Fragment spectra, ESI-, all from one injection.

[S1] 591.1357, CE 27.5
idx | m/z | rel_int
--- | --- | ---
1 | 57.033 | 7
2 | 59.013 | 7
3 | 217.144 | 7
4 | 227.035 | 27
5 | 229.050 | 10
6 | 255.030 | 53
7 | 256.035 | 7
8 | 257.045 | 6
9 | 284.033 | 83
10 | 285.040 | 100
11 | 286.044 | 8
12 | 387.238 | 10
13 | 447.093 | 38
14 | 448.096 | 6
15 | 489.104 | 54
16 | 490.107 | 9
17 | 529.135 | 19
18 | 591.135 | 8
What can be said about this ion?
[M-H]- of C27H28O15; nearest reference CC(O)(CC(=O)O)CC(=O)OCC1OC(Oc2c(-c3ccc(O)cc3)oc3cc(O)cc(O)c3c2=O)C(O)C(O)C1O, or a close isomer. Compound class: Lipids and lipid-like molecules > Saccharolipids. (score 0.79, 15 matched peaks).
Fragment ions: 591.135 = C27H27O15- (precursor); 489.104 = C23H21O12-; 447.093 = C21H19O11-; 285.040 = C15H9O6-; 284.033 = C15H8O6-•; 257.045 = C14H9O5-; 229.050 = C13H9O4-; 227.035 = C13H7O4-

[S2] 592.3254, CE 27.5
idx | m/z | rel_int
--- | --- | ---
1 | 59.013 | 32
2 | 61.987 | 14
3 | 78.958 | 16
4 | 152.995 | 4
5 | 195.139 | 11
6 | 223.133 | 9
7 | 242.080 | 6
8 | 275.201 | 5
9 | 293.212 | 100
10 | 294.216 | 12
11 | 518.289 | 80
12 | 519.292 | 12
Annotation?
Composition C28H51NO10P-; not identified further. Class: Glycerophospholipids. Confidence 0.97.
Fragment ions: 518.289 = C25H45NO8P- (loss of C3H6O2); 293.212 = C18H29O3-; 275.201 = C18H27O2-; 242.080 = C7H17NO6P-; 223.133 = C13H19O3-; 195.139 = C12H19O2-; 152.995 = C3H6O5P-

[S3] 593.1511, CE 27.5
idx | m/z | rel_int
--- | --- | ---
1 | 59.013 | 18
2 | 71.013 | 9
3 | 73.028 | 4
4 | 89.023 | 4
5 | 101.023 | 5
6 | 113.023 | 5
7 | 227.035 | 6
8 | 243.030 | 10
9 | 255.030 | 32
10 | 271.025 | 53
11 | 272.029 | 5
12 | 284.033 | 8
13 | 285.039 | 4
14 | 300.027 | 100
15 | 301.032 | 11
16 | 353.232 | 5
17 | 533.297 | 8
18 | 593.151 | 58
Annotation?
quercetin-O-deoxyhexosyl-deoxyhexoside, CC1OC(OC2C(Oc3c(-c4ccc(O)c(O)c4)oc4cc(O)cc(O)c4c3=O)OC(C)C(O)C2O)C(O)C(O)C1O or a close isomer (C27H30O15, [M-H]-). Class: Flavonoids. Confidence 0.92.
Fragment ions: 593.151 = C27H29O15- (precursor); 300.027 = C15H8O7-•; 285.039 = C15H9O6-; 243.030 = C13H7O5-; 227.035 = C13H7O4-; 113.023 = C5H5O3-

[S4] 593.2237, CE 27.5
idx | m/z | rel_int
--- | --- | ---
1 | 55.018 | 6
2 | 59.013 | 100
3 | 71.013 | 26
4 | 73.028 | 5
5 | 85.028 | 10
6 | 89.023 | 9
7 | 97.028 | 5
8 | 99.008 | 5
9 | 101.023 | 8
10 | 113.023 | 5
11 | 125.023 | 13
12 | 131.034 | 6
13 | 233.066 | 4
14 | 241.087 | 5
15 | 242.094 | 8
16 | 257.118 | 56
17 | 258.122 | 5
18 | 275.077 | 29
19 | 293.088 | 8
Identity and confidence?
No confident match or formula.

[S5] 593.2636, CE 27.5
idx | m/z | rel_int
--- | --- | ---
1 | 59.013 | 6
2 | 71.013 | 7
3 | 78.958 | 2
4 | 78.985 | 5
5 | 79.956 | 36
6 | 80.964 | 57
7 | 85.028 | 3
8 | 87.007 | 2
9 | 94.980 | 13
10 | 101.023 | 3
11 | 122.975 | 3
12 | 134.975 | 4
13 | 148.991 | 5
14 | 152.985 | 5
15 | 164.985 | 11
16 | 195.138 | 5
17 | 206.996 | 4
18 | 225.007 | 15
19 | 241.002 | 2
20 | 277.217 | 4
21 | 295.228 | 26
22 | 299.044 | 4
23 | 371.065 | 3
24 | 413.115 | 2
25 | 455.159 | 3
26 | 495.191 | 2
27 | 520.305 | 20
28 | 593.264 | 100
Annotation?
Unknown.

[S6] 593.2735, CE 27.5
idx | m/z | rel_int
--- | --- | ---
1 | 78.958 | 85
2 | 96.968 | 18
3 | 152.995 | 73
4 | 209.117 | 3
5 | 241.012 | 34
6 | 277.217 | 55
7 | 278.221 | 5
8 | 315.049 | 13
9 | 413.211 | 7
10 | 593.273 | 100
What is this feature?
Lipid: LPI 18:3 (C27H47O12P, [M-H]-). The chain is known only by its carbons and double bonds.
Fragment ions: 593.273 = C27H46O12P- (precursor); 413.211 = C21H34O6P-; 315.049 = C9H16O10P-; 277.217 = C18H29O2-; 241.012 = C6H10O8P-; 209.117 = C12H17O3-; 152.995 = C3H6O5P-

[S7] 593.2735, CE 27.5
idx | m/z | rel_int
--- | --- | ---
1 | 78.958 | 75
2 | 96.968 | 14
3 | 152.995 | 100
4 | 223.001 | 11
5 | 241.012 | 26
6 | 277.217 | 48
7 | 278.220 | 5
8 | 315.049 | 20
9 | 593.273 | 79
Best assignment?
[M-H]- of LPI 18:3, C27H47O12P (rule-based lipid annotation). The chain is known only by its carbons and double bonds.
Fragment ions: 593.273 = C27H46O12P- (precursor); 315.049 = C9H16O10P-; 277.217 = C18H29O2-; 241.012 = C6H10O8P-; 223.001 = C6H8O7P-; 152.995 = C3H6O5P-

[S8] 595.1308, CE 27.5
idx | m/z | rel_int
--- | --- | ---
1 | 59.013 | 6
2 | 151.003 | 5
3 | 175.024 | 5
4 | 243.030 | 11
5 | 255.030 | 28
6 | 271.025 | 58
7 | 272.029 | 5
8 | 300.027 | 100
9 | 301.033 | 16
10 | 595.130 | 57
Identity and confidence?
Ion C26H27O16-, likely [M-H]- of C26H28O16; structure open. Class: Flavonoids. Confidence 0.98.
Chance of each structure for C26H28O16 [M-H]-: Quercetin 3-sambubioside, O=c1c(OC2OC(CO)C(O)C(O)C2OC2OCC(O)C(O)C2O)c(-c2ccc(O)c(O)c2)oc2cc(O)cc(O)c12 0.20; O=c1c(OC2OC(CO)C(O)C(O)C2OC2OC(CO)C(O)C2O)c(-c2ccc(O)c(O)c2)oc2cc(O)cc(O)c12 0.10; O=c1c(OC2OC(CO)C(O)C2OC2OC(CO)C(O)C(O)C2O)c(-c2ccc(O)c(O)c2)oc2cc(O)cc(O)c12 0.04; none of these 0.66
Fragment ions: 595.130 = C26H27O16- (precursor); 300.027 = C15H8O7-•; 243.030 = C13H7O5-; 175.024 = C6H7O6-

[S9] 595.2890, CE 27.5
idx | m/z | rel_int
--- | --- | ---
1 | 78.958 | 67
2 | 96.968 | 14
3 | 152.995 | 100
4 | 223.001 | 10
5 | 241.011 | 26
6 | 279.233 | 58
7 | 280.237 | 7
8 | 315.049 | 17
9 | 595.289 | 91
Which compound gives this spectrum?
Fragments are those of a lysophosphatidylinositol. Mass fits LPI 18:2, C27H49O12P, as [M-H]-. Double-bond position and branching are not determined.
Fragment ions: 595.289 = C27H48O12P- (precursor); 315.049 = C9H16O10P-; 279.233 = C18H31O2-; 241.011 = C6H10O8P-; 223.001 = C6H8O7P-; 152.995 = C3H6O5P-

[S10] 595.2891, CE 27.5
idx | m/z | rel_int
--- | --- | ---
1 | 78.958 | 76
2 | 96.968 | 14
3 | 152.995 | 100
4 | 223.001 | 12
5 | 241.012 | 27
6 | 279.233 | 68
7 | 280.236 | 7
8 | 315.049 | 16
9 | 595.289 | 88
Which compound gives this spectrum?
Level 3: LPI 18:2 | C27H49O12P | [M-H]-. Double-bond position and branching are not determined.
Fragment ions: 595.289 = C27H48O12P- (precursor); 315.049 = C9H16O10P-; 279.233 = C18H31O2-; 241.012 = C6H10O8P-; 223.001 = C6H8O7P-; 152.995 = C3H6O5P-

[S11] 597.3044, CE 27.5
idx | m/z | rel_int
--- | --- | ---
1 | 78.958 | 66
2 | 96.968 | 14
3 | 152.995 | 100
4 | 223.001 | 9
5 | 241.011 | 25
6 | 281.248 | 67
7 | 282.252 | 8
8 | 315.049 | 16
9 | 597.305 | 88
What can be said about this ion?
lysophosphatidylinositol; LPI 18:1; C27H51O12P; [M-H]-. The chain is known only by its carbons and double bonds.
Fragment ions: 597.305 = C27H50O12P- (precursor); 315.049 = C9H16O10P-; 281.248 = C18H33O2-; 241.011 = C6H10O8P-; 223.001 = C6H8O7P-; 152.995 = C3H6O5P-

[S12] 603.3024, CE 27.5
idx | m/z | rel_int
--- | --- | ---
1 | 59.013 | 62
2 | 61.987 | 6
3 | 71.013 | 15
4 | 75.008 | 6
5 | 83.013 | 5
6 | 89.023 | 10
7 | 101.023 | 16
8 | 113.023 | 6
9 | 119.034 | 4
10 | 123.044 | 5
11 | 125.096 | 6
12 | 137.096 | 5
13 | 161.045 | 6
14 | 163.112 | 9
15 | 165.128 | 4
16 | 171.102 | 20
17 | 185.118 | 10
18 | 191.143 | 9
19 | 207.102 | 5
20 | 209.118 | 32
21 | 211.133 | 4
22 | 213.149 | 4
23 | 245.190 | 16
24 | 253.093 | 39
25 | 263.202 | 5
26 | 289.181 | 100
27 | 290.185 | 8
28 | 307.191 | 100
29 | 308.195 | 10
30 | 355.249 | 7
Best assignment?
Composition C29H47O13-; not identified further. Confidence 0.95.
Fragment ions: 355.249 = C20H35O5-; 307.191 = C18H27O4-; 289.181 = C18H25O3-; 263.202 = C17H27O2-; 253.093 = C9H17O8-; 245.190 = C17H25O-; 213.149 = C12H21O3-; 209.118 = C12H17O3-; 207.102 = C12H15O3-; 191.143 = C13H19O-; 185.118 = C10H17O3-; 171.102 = C9H15O3-; 165.128 = C11H17O-; 163.112 = C11H15O-; 161.045 = C6H9O5-; 137.096 = C9H13O-; 125.096 = C8H13O-

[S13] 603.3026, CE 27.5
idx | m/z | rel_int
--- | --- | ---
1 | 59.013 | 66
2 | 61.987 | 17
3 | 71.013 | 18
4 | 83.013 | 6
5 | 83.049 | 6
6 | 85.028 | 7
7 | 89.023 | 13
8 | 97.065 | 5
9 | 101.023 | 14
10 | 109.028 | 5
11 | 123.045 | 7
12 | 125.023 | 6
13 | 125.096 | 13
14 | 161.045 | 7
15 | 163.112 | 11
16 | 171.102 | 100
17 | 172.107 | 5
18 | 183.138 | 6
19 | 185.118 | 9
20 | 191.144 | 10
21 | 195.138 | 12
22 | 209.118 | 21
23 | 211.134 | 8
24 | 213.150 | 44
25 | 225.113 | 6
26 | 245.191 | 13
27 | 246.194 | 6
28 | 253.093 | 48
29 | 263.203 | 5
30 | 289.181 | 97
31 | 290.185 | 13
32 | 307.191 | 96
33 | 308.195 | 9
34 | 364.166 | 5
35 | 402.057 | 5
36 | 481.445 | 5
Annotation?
Composition C29H47O13-; not identified further. Confidence 0.95.
Fragment ions: 307.191 = C18H27O4-; 289.181 = C18H25O3-; 253.093 = C9H17O8-; 245.191 = C17H25O-; 225.113 = C12H17O4-; 213.150 = C12H21O3-; 211.134 = C12H19O3-; 209.118 = C12H17O3-; 195.138 = C12H19O2-; 191.144 = C13H19O-; 185.118 = C10H17O3-; 183.138 = C11H19O2-; 171.102 = C9H15O3-; 163.112 = C11H15O-; 161.045 = C6H9O5-; 125.096 = C8H13O-; 123.045 = C7H7O2-; 97.065 = C6H9O-

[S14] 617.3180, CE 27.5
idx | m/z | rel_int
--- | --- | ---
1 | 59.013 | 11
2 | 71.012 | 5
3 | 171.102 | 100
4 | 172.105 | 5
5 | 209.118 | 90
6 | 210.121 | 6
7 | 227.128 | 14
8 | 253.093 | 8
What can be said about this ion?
Ion C30H49O13-, likely [M-H]- of C30H50O13; structure open. Class: Fatty Acyls. Confidence 0.91.
Fragment ions: 253.093 = C9H17O8-; 227.128 = C12H19O4-; 209.118 = C12H17O3-; 171.102 = C9H15O3-

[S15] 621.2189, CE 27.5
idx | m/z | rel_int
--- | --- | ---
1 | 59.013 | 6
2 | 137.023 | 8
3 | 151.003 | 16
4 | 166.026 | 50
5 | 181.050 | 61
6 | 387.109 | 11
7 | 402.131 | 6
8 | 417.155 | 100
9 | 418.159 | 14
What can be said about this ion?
Ion C30H37O14-, likely [M-H]- of C30H38O14; structure open. Class: Lignan glycosides. Confidence 0.99.
Chance of each structure for C30H38O14 [M-H]-: COc1cc(C2OCC3C(c4cc(OC)c(OC5OC(COC(C)=O)C(O)C(O)C5O)c(OC)c4)OCC23)cc(OC)c1O 0.26; none of these 0.74
Fragment ions: 417.155 = C22H25O8-; 387.109 = C20H19O8-; 181.050 = C9H9O4-; 166.026 = C8H6O4-•; 137.023 = C7H5O3-

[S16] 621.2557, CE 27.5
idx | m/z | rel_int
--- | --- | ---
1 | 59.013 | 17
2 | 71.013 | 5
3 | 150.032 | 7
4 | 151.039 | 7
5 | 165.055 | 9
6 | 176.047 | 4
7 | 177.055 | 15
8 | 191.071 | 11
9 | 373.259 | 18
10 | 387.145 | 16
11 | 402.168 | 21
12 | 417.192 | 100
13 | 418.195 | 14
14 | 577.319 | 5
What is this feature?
Ion C31H41O13-, likely [M-H]- of C31H42O13; structure open. Confidence 0.91.
Fragment ions: 417.192 = C23H29O7-; 402.168 = C22H26O7-•; 387.145 = C21H23O7-; 191.071 = C11H11O3-; 177.055 = C10H9O3-; 165.055 = C9H9O3-; 151.039 = C8H7O3-

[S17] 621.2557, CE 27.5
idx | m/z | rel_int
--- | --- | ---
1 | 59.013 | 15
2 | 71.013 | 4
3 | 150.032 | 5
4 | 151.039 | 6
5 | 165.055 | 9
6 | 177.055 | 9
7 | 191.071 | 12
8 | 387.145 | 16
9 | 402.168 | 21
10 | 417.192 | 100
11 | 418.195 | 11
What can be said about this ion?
Ion C31H41O13-, likely [M-H]- of C31H42O13; structure open. Confidence 0.91.
Fragment ions: 417.192 = C23H29O7-; 402.168 = C22H26O7-•; 387.145 = C21H23O7-; 191.071 = C11H11O3-; 177.055 = C10H9O3-; 165.055 = C9H9O3-; 151.039 = C8H7O3-

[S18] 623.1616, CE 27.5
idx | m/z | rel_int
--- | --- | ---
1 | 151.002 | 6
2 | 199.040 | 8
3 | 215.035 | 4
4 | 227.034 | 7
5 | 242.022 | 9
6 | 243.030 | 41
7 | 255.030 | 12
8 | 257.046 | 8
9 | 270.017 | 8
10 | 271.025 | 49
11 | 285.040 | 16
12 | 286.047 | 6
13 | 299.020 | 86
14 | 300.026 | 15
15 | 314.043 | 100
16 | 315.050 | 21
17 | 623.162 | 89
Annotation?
isorhamnetin-3-O-rutinoside, COc1cc(-c2oc3cc(O)cc(O)c3c(=O)c2OC2OC(COC3OC(C)C(O)C(O)C3O)C(O)C(O)C2O)ccc1O or a close isomer (C28H32O16, [M-H]-). Class: Flavonoids. Confidence 0.99.
Chance of each structure for C28H32O16 [M-H]-: isorhamnetin-3-O-rutinoside, COc1cc(-c2oc3cc(O)cc(O)c3c(=O)c2OC2OC(COC3OC(C)C(O)C(O)C3O)C(O)C(O)C2O)ccc1O 0.49; Isorhamnetin 3-O-neohesperidoside, COc1cc(-c2oc3cc(O)cc(O)c3c(=O)c2OC2OC(CO)C(O)C(O)C2OC2OC(C)C(O)C(O)C2O)ccc1O 0.08; COc1cc(-c2oc3cc(O)cc(O)c3c(=O)c2OC2OC(CO)C(OC3OC(C)C(O)C(O)C3O)C(O)C2O)ccc1O 0.05; none of these 0.38
Fragment ions: 623.162 = C28H31O16- (precursor); 315.050 = C16H11O7-; 314.043 = C16H10O7-•; 285.040 = C15H9O6-; 257.046 = C14H9O5-; 243.030 = C13H7O5-; 227.034 = C13H7O4-; 215.035 = C12H7O4-; 199.040 = C12H7O3-

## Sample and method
Species named by the depositors: Dioscorea bulbifera
MS platform: Q Exactive
Title: Reference metabolome of Dioscorea bulbifera, several tissues, redundant spectra removed
